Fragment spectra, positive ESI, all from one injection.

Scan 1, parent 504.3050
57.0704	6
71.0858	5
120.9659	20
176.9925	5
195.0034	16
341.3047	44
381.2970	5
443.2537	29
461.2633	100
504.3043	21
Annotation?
C23H48NO7P, seen as [M+Na]+: LPE 18:0. Observed at 6.8 min.
Peaks:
  176.9925 = C3H7NaO5P+
  195.0034 = C3H9NaO6P+
  341.3047 = C21H41O3+
  381.2970 = C21H42NaO4+
  443.2537 = C21H41NaO6P+ loss of C2H7NO
  461.2633 = C21H43NaO7P+ loss of C2H5N
  504.3043 = C23H48NNaO7P+ precursor

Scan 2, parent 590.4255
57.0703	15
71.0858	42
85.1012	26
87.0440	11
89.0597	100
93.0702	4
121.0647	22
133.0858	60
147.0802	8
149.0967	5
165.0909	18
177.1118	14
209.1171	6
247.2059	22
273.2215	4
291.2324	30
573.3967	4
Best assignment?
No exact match. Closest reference: Nonoxynol-9, CCCCCCCCCc1ccc(OCCOCCOCCOCCOCCOCCOCCOCCOCCO)cc1 ([M+NH4]+ 634.4525), shifted by -44.0262 (-C2H4O). That gives C31H56O9 ([M+NH4]+). Observed at 6.9 min.
Peaks:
  57.0703 = C4H9+
  71.0858 = C5H11+
  85.1012 = C6H13+
  87.0440 = C4H7O2+
  93.0702 = C7H9+
  121.0647 = C8H9O+
  147.0802 = C10H11O+
  149.0967 = C10H13O+
  165.0909 = C10H13O2+
  209.1171 = C12H17O3+
  247.2059 = C17H27O+
  273.2215 = C19H29O+
  291.2324 = C19H31O2+

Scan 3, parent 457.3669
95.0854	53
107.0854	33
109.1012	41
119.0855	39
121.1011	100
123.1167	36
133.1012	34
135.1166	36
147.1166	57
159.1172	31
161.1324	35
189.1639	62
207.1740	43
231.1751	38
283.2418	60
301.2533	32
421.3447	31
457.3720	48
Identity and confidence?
Ion formula C30H49O3+; adduct and structure open. Confidence 0.99. Observed at 6.9 min.
Peaks:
  95.0854 = C7H11+
  107.0854 = C8H11+
  109.1012 = C8H13+
  119.0855 = C9H11+
  121.1011 = C9H13+
  123.1167 = C9H15+
  133.1012 = C10H13+
  135.1166 = C10H15+
  147.1166 = C11H15+
  159.1172 = C12H15+
  161.1324 = C12H17+
  189.1639 = C14H21+
  207.1740 = C14H23O+
  231.1751 = C16H23O+
  283.2418 = C21H31+
  301.2533 = C21H33O+
  457.3720 = C30H49O3+ precursor

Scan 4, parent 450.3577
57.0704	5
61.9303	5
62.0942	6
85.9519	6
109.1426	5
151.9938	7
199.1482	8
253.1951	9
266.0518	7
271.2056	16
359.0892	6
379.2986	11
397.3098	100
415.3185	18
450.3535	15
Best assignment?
Ion C27H48NO4+, likely [M+NH4]+ of C27H44O4; structure open. Likely class: Steroids and steroid derivatives. Confidence 0.92. Observed at 6.9 min.
Structure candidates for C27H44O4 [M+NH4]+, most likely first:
  3beta,7alpha-Dihydroxy-5-cholestenoate, CC(CCCC(C)C1CCC2C3C(O)C=C4CC(O)CCC4(C)C3CCC12C)C(=O)O: 20%
  other: 80%
Peaks:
  57.0704 = C4H9+
  199.1482 = C15H19+
  379.2986 = C27H39O+ loss of H9NO3
  397.3098 = C27H41O2+ loss of 2 H2O + NH3
  450.3535 = C27H48NO4+ precursor

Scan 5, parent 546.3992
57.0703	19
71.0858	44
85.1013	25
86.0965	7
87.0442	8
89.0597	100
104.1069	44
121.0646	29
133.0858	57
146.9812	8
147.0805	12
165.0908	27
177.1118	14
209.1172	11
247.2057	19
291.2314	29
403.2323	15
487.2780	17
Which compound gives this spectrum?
Ion formula C29H56NO8+; adduct and structure open. Confidence 1.00. Observed at 6.9 min.
Peaks:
  57.0703 = C4H9+
  71.0858 = C5H11+
  85.1013 = C6H13+
  87.0442 = C4H7O2+
  121.0646 = C8H9O+
  147.0805 = C10H11O+
  165.0908 = C10H13O2+
  209.1172 = C12H17O3+
  247.2057 = C17H27O+
  291.2314 = C19H31O2+
  403.2323 = C20H35O8+

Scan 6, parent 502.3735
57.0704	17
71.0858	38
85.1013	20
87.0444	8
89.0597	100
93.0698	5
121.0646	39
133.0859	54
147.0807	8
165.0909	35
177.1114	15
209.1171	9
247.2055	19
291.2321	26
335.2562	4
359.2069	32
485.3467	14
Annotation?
Ion formula C27H52NO7+; adduct and structure open. Likely class: Benzene and substituted derivatives. Confidence 1.00. Observed at 6.9 min.
Peaks:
  57.0704 = C4H9+
  71.0858 = C5H11+
  85.1013 = C6H13+
  87.0444 = C4H7O2+
  93.0698 = C7H9+
  121.0646 = C8H9O+
  147.0807 = C10H11O+
  165.0909 = C10H13O2+
  209.1171 = C12H17O3+
  247.2055 = C17H27O+
  359.2069 = C18H31O7+
  485.3467 = C27H49O7+ loss of NH3

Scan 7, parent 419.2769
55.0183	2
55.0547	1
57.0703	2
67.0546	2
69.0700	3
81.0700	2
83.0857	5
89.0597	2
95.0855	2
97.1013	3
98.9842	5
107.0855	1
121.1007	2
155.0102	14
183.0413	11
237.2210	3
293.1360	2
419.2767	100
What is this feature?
Ion C23H40NaO5+, likely [M+Na]+ of C23H40O5; structure open. This ion alone may not settle the call. Confidence 0.91. Observed at 6.9 min.
Peaks:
  55.0183 = C3H3O+
  55.0547 = C4H7+
  57.0703 = C4H9+
  67.0546 = C5H7+
  69.0700 = C5H9+
  81.0700 = C6H9+
  83.0857 = C6H11+
  95.0855 = C7H11+
  97.1013 = C7H13+
  107.0855 = C8H11+
  121.1007 = C9H13+
  237.2210 = C16H29O+
  293.1360 = C14H22NaO5+
  419.2767 = C23H40NaO5+ precursor

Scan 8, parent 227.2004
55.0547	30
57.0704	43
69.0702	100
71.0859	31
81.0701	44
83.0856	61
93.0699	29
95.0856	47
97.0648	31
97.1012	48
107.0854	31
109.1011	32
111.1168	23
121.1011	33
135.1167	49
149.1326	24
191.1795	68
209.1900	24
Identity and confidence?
Ion formula C14H27O2+; adduct and structure open. Confidence 1.00. Observed at 7.0 min.
Peaks:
  55.0547 = C4H7+
  57.0704 = C4H9+
  69.0702 = C5H9+
  71.0859 = C5H11+
  81.0701 = C6H9+
  83.0856 = C6H11+
  93.0699 = C7H9+
  95.0856 = C7H11+
  97.0648 = C6H9O+
  97.1012 = C7H13+
  107.0854 = C8H11+
  109.1011 = C8H13+
  111.1168 = C8H15+
  121.1011 = C9H13+
  149.1326 = C11H17+ loss of C3H10O2
  191.1795 = C14H23+ loss of 2 H2O
  209.1900 = C14H25O+ loss of H2O

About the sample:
Source given for the study: environmental samples
Mass spectrometer: Q Exactive
Method: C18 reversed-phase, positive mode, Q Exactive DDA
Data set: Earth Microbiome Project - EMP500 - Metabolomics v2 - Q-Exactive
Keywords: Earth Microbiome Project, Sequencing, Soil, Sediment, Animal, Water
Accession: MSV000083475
